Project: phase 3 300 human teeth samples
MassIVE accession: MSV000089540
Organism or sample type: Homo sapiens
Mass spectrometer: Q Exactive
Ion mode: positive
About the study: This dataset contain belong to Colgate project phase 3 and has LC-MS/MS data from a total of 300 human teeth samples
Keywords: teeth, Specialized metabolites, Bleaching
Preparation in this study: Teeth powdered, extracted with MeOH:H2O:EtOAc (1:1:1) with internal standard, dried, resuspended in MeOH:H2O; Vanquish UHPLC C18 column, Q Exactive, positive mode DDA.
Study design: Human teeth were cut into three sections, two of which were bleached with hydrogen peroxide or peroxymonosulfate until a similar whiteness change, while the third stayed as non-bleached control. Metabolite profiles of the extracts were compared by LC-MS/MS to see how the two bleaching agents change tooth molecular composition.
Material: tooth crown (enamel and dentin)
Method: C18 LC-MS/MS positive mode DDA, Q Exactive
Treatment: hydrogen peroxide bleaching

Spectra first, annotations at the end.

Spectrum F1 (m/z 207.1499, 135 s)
mz[58.066] = 0.03 [C3H8N+]
mz[70.066] = 0.15 [C4H8N+]
mz[82.065] = 0.04 [C5H8N+]
mz[95.060] = 0.03 [C5H7N2+]
mz[108.045] = 0.03 [C6H6NO+]
mz[110.060] = 0.05 [C6H8NO+]
mz[111.092] = 0.04 [C6H11N2+]
mz[113.107] = 0.04 [C6H13N2+]
mz[120.081] = 0.10 [C8H10N+]
mz[133.076] = 0.03 [C8H9N2+]
mz[134.097] = 0.04 [C9H12N+]
mz[136.076] = 0.03 [C8H10NO+]
mz[137.107] = 0.04 [C8H13N2+]
mz[147.092] = 0.04 [C9H11N2+]
mz[148.076] = 0.09 [C9H10NO+]
mz[161.071] = 0.04
mz[162.092] = 0.10 [C10H12NO+]
mz[163.087] = 0.07 [C9H11N2O+]
mz[163.123] = 0.03 [C10H15N2+]
mz[165.102] = 0.06 [C9H13N2O+]
mz[178.123] = 0.13 [C11H16NO+]
mz[179.118] = 0.33 [C10H15N2O+]
mz[189.067] = 0.07
mz[189.102] = 0.11
mz[189.139] = 0.08 [C12H17N2+]
mz[190.086] = 0.07
mz[190.123] = 0.62 [C12H16NO+]
mz[207.149] = 1.00 [C12H19N2O+ (precursor)]
Spectrum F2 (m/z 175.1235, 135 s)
mz[66.061] = 0.01
mz[82.039] = 0.01
mz[86.096] = 0.01 [C5H12N+]
mz[94.029] = 0.01
mz[96.056] = 0.01
mz[97.065] = 0.01
mz[130.066] = 0.01 [C9H8N+]
mz[132.082] = 0.02 [C9H10N+]
mz[147.092] = 0.01 [C9H11N2+]
mz[148.076] = 0.01
mz[158.096] = 0.02 [C11H12N+]
mz[175.123] = 1.00 [C11H15N2+ (precursor)]
Spectrum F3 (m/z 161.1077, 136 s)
mz[63.069] = 0.01
mz[84.960] = 0.01
mz[93.116] = 0.01
mz[116.070] = 0.01
mz[119.060] = 0.01 [C7H7N2+]
mz[120.081] = 0.02 [C8H10N+]
mz[131.086] = 0.01
mz[133.077] = 0.01 [C8H9N2+]
mz[134.060] = 0.01
mz[134.096] = 0.01 [C9H12N+]
mz[144.081] = 0.01 [C10H10N+]
mz[146.084] = 0.02 [C9H10N2+•]
mz[161.108] = 1.00 [C10H13N2+ (precursor)]
Spectrum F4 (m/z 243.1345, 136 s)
mz[84.045] = 0.72 [C4H6NO+]
mz[86.060] = 0.04
mz[86.097] = 1.00 [C5H12N+]
mz[129.066] = 0.09 [C5H9N2O2+]
mz[132.102] = 0.72 [C6H14NO2+]
mz[141.066] = 0.07
mz[197.129] = 0.40 [C10H17N2O2+]
Spectrum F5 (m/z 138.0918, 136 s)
mz[68.050] = 0.05 [C4H6N+]
mz[72.045] = 0.14 [C3H6NO+]
mz[82.065] = 0.02 [C5H8N+]
mz[93.070] = 0.03 [C7H9+]
mz[94.029] = 0.05 [C5H4NO+]
mz[95.049] = 0.02 [C6H7O+]
mz[96.081] = 0.40 [C6H10N+]
mz[110.060] = 0.05 [C6H8NO+]
mz[110.097] = 0.09 [C7H12N+]
mz[112.076] = 0.02 [C6H10NO+]
mz[121.065] = 0.02 [C8H9O+]
mz[122.060] = 0.17 [C7H8NO+]
mz[133.991] = 0.02
mz[138.092] = 1.00 [C8H12NO+ (precursor)]
Spectrum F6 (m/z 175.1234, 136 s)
mz[120.081] = 0.01 [C8H10N+]
mz[130.066] = 0.01 [C9H8N+]
mz[147.092] = 0.01 [C9H11N2+]
mz[148.112] = 0.01 [C10H14N+]
mz[149.072] = 0.01
mz[158.097] = 0.08 [C11H12N+]
mz[159.091] = 0.02 [C10H11N2+]
mz[160.100] = 0.01
mz[175.123] = 1.00 [C11H15N2+ (precursor)]
Spectrum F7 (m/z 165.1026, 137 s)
mz[50.969] = 0.02
mz[70.065] = 0.09 [C4H8N+]
mz[82.065] = 0.03 [C5H8N+]
mz[91.054] = 0.02 [C7H7+]
mz[92.067] = 0.02
mz[98.060] = 0.03 [C5H8NO+]
mz[106.065] = 0.02 [C7H8N+]
mz[109.076] = 0.06 [C6H9N2+]
mz[111.092] = 0.03 [C6H11N2+]
mz[120.081] = 0.23 [C8H10N+]
mz[122.097] = 0.03 [C8H12N+]
mz[123.056] = 0.04 [C6H7N2O+]
mz[123.081] = 0.03 [C8H11O+]
mz[123.092] = 0.05 [C7H11N2+]
mz[124.076] = 0.07 [C7H10NO+]
mz[137.071] = 0.02 [C7H9N2O+]
mz[137.108] = 0.05 [C8H13N2+]
mz[138.092] = 0.03 [C8H12NO+]
mz[147.092] = 0.03 [C9H11N2+]
mz[148.076] = 0.15 [C9H10NO+]
mz[148.112] = 0.06
mz[152.071] = 0.02
mz[165.103] = 1.00 [C9H13N2O+ (precursor)]
Spectrum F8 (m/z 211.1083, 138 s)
mz[70.066] = 0.23 [C4H8N+]
mz[72.081] = 0.57 [C4H10N+]
mz[73.065] = 0.10 [C4H9O+]
mz[84.045] = 0.32 [C4H6NO+]
mz[84.081] = 0.10 [C5H10N+]
mz[86.097] = 0.18 [C5H12N+]
mz[94.029] = 0.15 [C5H4NO+]
mz[98.060] = 0.09 [C5H8NO+]
mz[100.076] = 0.16 [C5H10NO+]
mz[105.034] = 0.37 [C7H5O+]
mz[112.040] = 1.00 [C5H6NO2+]
mz[122.060] = 0.22 [C7H8NO+]
mz[130.050] = 0.11 [C5H8NO3+]
mz[138.055] = 0.13 [C7H8NO2+]
mz[138.092] = 0.11 [C8H12NO+]
mz[140.035] = 0.16 [C6H6NO3+]
mz[149.060] = 0.62 [C9H9O2+]
mz[152.107] = 0.13 [C9H14NO+]
mz[165.102] = 0.16 [C9H13N2O+]
mz[166.087] = 0.16 [C9H12NO2+]
mz[166.123] = 0.16
mz[180.102] = 0.09
mz[183.150] = 0.15
mz[193.098] = 0.34 [C10H13N2O2+]
mz[193.134] = 0.26
mz[194.118] = 0.27
mz[194.155] = 0.09
mz[211.107] = 0.39 [C10H15N2O3+ (precursor)]

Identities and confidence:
F1 (207.1499): Composition C12H19N2O+; not identified further.
F2 (175.1235): Composition C11H15N2+; not identified further.
Possible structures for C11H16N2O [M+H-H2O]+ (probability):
- tocainide, Cc1cccc(C)c1NC(=O)C(C)N: 0.15
- something else: 0.85
F3 (161.1077): Composition C10H13N2+; not identified further.
F4 (243.1345): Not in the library, but it fragments like Pyroglutamylvaline (CC(C)C(NC(=O)C1CCC(=O)N1)C(=O)O) offset by +14.0157 = +CH2. Ion C11H19N2O4+, neutral C11H18N2O4. Suggests one more CH2 (methylated form or homolog). The formula is firmer than the structure.
F5 (138.0918): Composition C8H12NO+; not identified further.
Possible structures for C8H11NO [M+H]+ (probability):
- 2-Acetyl-1-ethylpyrrole, CCn1cccc1C(C)=O: 0.15
- something else: 0.85
F6 (175.1234): Ion formula probably C11H15N2+.
Possible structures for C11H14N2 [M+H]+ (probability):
- 1,2,3,5,6,7-hexahydrodicyclopenta[b,e]pyridin-8-amine, Nc1c2c(nc3c1CCC3)CCC2: 0.29
- N'-(2,6-diethylphenyl)methanediimine, CCc1cccc(CC)c1N=C=N: 0.05
- something else: 0.66
F7 (165.1026): Composition C9H13N2O+; not identified further.
F8 (211.1083): Composition C10H15N2O3+; not identified further.
